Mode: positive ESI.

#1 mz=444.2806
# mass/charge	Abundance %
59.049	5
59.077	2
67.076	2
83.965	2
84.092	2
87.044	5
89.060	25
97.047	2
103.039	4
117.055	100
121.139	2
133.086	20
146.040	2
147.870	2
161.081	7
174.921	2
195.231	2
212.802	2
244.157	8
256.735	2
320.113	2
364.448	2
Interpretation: C19H42NO10+; most likely C19H38O10 as [M+NH4]+. No structure assigned. Class: Carboxylic acids and derivatives. Elutes at 388 s.
Ranked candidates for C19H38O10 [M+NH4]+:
  CCOC(=O)CCOCCOCCOCCOCCOCCOCCOCCO (0.30)
  CCOCCOCCOCCOCCOCCOCCOCCOCC(=O)OC (0.22)
  not listed (0.48)

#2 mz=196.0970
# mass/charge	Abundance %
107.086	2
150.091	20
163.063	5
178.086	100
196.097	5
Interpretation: Assigned ions: 178.086 C10H12NO2+, 150.091 C9H12NO+. C10H14NO3+; most likely C10H13NO3 as [M+H]+. No structure assigned. Elutes at 394 s.
Ranked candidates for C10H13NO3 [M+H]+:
  4-hydroxy-3-(propylamino)benzoic acid, CCCNc1cc(C(=O)O)ccc1O (0.42)
  not listed (0.58)

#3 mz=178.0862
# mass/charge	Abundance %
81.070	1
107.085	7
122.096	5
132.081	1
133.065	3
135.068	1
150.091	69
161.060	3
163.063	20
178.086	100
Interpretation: Fragment formulas: 150.091 C9H12NO+, 122.096 C8H12N+, 107.085 C8H11+. C10H12NO2+; most likely C10H11NO2 as [M+H]+. No structure assigned. Elutes at 399 s.

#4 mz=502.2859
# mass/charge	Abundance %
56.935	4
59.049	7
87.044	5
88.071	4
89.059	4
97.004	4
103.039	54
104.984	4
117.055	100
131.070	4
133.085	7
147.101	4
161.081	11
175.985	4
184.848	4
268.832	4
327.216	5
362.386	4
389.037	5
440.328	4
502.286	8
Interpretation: C21H44NO12+; most likely C21H40O12 as [M+NH4]+. No structure assigned. Class: Carboxylic acids and derivatives. Elutes at 429 s.
Ranked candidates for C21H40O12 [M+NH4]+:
  COC(=O)CCOCCOCCOCCOCCOCCOCCOCCOCC(=O)OC (0.12)
  CCOC(=O)COCCOCCOCCOCCOCCOCCOCCOCC(=O)OC (in silico) (0.11)
  COC(=O)CCOCCOCCOCCOCCOCCOCCOCCOCCC(=O)O (0.06)
  CCOC(=O)CCOCCOCCOCCOCCOCCOCCOCCOCC(=O)O (0.04)
  not listed (0.67)

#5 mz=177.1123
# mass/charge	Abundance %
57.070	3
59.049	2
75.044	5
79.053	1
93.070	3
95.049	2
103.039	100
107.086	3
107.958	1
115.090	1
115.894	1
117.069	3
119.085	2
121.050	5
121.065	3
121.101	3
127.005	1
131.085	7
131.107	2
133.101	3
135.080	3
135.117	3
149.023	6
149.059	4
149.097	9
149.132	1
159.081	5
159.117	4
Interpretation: Fragment formulas: 121.050 C4H9O4+, 103.039 C4H7O3+, 75.044 C3H7O2+. C8H17O4+; most likely C8H16O4 as [M+H]+. No structure assigned. Elutes at 435 s.
Ranked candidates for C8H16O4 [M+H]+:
  (2-butoxyethoxy)acetic acid, CCCCOCCOCC(=O)O (0.19)
  2-butoxyethyl 2-hydroxyacetate, CCCCOCCOC(=O)CO (0.03)
  not listed (0.78)

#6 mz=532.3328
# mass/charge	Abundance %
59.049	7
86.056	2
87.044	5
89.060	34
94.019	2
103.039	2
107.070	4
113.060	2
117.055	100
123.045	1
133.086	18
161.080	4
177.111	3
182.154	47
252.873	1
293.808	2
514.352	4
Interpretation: Fragment formulas: 182.154 C11H20NO+, 117.055 C5H9O3+. The ion is C23H50NO12+. Class: Carboxylic acids and derivatives. Elutes at 441 s.

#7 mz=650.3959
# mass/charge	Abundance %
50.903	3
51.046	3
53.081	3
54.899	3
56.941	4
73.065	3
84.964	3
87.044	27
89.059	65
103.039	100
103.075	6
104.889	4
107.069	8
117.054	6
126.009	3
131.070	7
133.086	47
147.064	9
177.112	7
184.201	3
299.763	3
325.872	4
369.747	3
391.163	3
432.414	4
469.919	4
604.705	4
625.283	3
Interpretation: C28H60NO15+; most likely C28H56O15 as [M+NH4]+. No structure assigned. Class: Carboxylic acids and derivatives. Elutes at 443 s.
Ranked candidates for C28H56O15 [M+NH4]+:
  CCOC(=O)COCCOCCOCCOCCOCCOCCOCCOCCOCCOCCOCCOCCO (in silico) (0.06)
  COC(=O)CCOCCOCCOCCOCCOCCOCCOCCOCCOCCOCCOCCOCCO (0.04)
  not listed (0.90)

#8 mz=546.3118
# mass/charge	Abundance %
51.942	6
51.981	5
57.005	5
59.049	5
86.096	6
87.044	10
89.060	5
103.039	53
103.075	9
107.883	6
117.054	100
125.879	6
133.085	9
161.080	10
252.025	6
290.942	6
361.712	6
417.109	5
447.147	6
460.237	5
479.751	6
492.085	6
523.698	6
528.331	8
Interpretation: C23H48NO13+; most likely C23H44O13 as [M+NH4]+. No structure assigned. Elutes at 454 s.
Ranked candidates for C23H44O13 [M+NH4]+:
  CCOC(=O)COCCOCCOCCOCCOCCOCCOCCOCCOCC(=O)OC (in silico) (0.13)
  COC(=O)CCOCCOCCOCCOCCOCCOCCOCCOCCOCC(=O)OC (0.08)
  COC(=O)COCCOCCOCCOCCOCCOCCOCCOCCOCCOC(C)=O (0.06)
  CCOC(=O)CCOCCOCCOCCOCCOCCOCCOCCOCCOCC(=O)O (0.04)
  COC(=O)CCOCCOCCOCCOCCOCCOCCOCCOCCOCCC(=O)O (0.03)
  not listed (0.66)

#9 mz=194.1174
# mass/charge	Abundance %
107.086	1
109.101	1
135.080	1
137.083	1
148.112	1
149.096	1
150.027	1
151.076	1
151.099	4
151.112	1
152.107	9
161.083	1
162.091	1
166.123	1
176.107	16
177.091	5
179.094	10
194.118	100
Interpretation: C11H16NO2+; most likely C11H15NO2 as [M+H]+. No structure assigned. Elutes at 457 s.

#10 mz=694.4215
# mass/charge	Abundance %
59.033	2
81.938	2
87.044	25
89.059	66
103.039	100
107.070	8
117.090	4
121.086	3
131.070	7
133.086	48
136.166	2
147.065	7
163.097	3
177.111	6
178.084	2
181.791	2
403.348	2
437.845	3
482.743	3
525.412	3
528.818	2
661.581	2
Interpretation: Fragment formulas: 103.039 C4H7O3+, 89.059 C4H9O2+. C30H64NO16+; most likely C30H60O16 as [M+NH4]+. No structure assigned. Class: Carboxylic acids and derivatives. Elutes at 461 s.
Ranked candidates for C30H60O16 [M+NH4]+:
  CCOC(=O)COCCOCCOCCOCCOCCOCCOCCOCCOCCOCCOCCOCCOCCO (in silico) (0.11)
  COCCOCCOCCOCCOCCOCCOCCOCCOCCOCCOCCOCCOCCOCC(=O)OC (0.04)
  not listed (0.85)

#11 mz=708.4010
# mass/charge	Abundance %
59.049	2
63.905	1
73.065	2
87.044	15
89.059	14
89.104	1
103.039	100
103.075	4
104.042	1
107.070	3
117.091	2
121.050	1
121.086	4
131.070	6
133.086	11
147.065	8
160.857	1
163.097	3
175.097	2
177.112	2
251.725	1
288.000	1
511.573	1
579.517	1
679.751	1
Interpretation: C30H62NO17+; most likely C30H58O17 as [M+NH4]+. No structure assigned. Class: Carboxylic acids and derivatives. Elutes at 470 s.
Ranked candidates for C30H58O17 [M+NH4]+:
  COC(=O)CCOCCOCCOCCOCCOCCOCCOCCOCCOCCOCCOCCOCCOCC(=O)O (0.30)
  COC(=O)COCCOCCOCCOCCOCCOCCOCCOCCOCCOCCOCCOCCOCC(=O)OC (0.09)
  CC(=O)OCCOCCOCCOCCOCCOCCOCCOCCOCCOCCOCCOCCOCCOCC(=O)O (in silico) (0.06)
  not listed (0.55)

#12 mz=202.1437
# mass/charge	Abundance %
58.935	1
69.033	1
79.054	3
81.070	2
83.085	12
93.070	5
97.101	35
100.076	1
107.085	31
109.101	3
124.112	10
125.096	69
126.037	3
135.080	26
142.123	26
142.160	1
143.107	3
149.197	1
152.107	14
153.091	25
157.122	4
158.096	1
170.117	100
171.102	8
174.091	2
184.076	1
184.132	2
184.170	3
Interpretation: C10H20NO3+; most likely C10H19NO3 as [M+H]+. No structure assigned. Class: Fatty Acyls. Elutes at 489 s.
Ranked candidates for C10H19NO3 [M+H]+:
  methyl 9-amino-9-oxononanoate, COC(=O)CCCCCCCC(N)=O (0.42)
  10-amino-10-oxodecanoic acid, NC(=O)CCCCCCCCC(=O)O (0.03)
  8-amino-3,6-dimethyl-8-oxooctanoic acid, CC(CCC(C)CC(=O)O)CC(N)=O (0.03)
  not listed (0.52)

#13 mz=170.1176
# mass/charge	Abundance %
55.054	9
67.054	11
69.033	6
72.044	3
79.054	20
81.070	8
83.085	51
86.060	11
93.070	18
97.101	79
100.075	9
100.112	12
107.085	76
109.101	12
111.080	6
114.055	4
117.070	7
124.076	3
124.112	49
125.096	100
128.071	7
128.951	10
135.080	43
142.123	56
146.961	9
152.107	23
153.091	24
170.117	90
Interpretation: Fragment formulas: 142.123 C8H16NO+, 125.096 C8H13O+, 124.112 C8H14N+, 107.085 C8H11+, 97.101 C7H13+, 83.085 C6H11+. The ion is C9H16NO2+. May be an in-source fragment. Co-elutes with scan 12, which gives this ion as a fragment: possibly formed in the source. Elutes at 490 s.

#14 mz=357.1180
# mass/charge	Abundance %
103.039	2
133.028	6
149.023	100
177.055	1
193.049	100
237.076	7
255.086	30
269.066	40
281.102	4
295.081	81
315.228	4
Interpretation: Assigned ions: 193.049 C10H9O4+, 149.023 C8H5O3+. C16H21O9+; most likely C16H20O9 as [M+H]+. No structure assigned. Class: Benzene and substituted derivatives. Elutes at 493 s.

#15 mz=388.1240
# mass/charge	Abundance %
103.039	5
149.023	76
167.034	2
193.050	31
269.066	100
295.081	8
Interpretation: C16H22NO10+; most likely C16H18O10 as [M+NH4]+. No structure assigned. Elutes at 513 s.

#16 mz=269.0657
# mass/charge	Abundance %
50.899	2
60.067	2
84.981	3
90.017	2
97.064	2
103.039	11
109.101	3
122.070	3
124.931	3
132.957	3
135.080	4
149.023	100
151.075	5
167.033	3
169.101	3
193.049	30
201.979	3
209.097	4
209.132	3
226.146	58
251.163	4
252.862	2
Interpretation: C12H13O7+; most likely C12H12O7 as [M+H]+. No structure assigned. Elutes at 513 s.

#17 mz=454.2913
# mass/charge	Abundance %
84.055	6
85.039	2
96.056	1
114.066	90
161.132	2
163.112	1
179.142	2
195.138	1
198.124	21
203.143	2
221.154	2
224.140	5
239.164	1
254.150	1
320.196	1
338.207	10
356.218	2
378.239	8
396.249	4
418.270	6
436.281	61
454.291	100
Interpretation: Fragment formulas: 436.281 C23H38N3O5+, 198.124 C9H16N3O2+, 114.066 C4H8N3O+. C23H40N3O6+; most likely C23H39N3O6 as [M+H]+. No structure assigned. Elutes at 517 s.

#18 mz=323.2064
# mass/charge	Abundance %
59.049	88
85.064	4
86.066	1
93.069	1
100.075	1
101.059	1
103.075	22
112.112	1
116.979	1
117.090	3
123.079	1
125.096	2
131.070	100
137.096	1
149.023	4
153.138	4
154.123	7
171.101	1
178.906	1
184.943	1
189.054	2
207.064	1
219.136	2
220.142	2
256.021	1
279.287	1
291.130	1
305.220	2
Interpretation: Fragment formulas: 131.070 C6H11O3+, 103.075 C5H11O2+, 59.049 C3H7O+. C15H31O7+; most likely C15H30O7 as [M+H]+. No structure assigned. Class: Organooxygen compounds. Elutes at 523 s.
Ranked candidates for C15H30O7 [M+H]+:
  CC(O)COC(C)COC(C)COC(C)COC(C)C(=O)O (in silico) (0.16)
  CC(O)COC(C)COC(C)COC(C)COCCC(=O)O (0.03)
  not listed (0.81)

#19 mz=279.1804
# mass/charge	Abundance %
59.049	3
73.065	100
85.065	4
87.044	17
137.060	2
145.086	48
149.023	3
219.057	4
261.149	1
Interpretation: C13H27O6+; most likely C13H26O6 as [M+H]+. No structure assigned. Elutes at 530 s.

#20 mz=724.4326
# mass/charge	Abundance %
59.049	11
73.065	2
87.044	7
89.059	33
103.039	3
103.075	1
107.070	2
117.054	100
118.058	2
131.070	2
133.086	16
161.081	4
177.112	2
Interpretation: Fragment formulas: 133.086 C6H13O3+, 117.054 C5H9O3+, 89.059 C4H9O2+. C31H66NO17+; most likely C31H62O17 as [M+NH4]+. No structure assigned. Class: Carboxylic acids and derivatives. Elutes at 533 s.
Ranked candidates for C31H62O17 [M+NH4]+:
  COC(=O)COCCOCCOCCOCCOCCOCCOCCOCCOCCOCCOCCOCCOCCOCCO (0.44)
  O=C(O)CCOCCOCCOCCOCCOCCOCCOCCOCCOCCOCCOCCOCCOCCOCCO (0.09)
  not listed (0.47)

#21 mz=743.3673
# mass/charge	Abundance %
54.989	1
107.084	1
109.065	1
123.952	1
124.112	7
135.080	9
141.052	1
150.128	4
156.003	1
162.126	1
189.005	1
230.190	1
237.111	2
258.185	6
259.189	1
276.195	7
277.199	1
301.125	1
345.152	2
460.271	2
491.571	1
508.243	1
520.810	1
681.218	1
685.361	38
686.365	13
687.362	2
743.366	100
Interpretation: C31H60NaO18+; most likely C31H60O18 as [M+Na]+. No structure assigned. Class: Carboxylic acids and derivatives. Another ion of the same compound would help confirm this. Elutes at 547 s.

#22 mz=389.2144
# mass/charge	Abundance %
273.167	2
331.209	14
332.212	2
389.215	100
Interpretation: C17H34NaO8+; most likely C17H34O8 as [M+Na]+. No structure assigned. Elutes at 551 s.
Ranked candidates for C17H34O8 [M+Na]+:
  CC(O)COC(C)COC(C)COC(C)COC(C)COCC(=O)O (in silico) (0.09)
  CC(CO)OCC(C)OCC(C)OCC(C)OCC(C)OCC(=O)O (in silico) (0.07)
  not listed (0.84)

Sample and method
Source given for the study: environmental samples
Acquired on: Q Exactive
Preparation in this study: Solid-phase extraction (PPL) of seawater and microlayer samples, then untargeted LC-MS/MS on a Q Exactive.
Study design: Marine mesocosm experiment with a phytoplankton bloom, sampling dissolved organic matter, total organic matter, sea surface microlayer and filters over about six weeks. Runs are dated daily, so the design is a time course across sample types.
Material: filter
Extract: solid-phase extraction (PPL)
Setting: seaspray mesocosm
Title: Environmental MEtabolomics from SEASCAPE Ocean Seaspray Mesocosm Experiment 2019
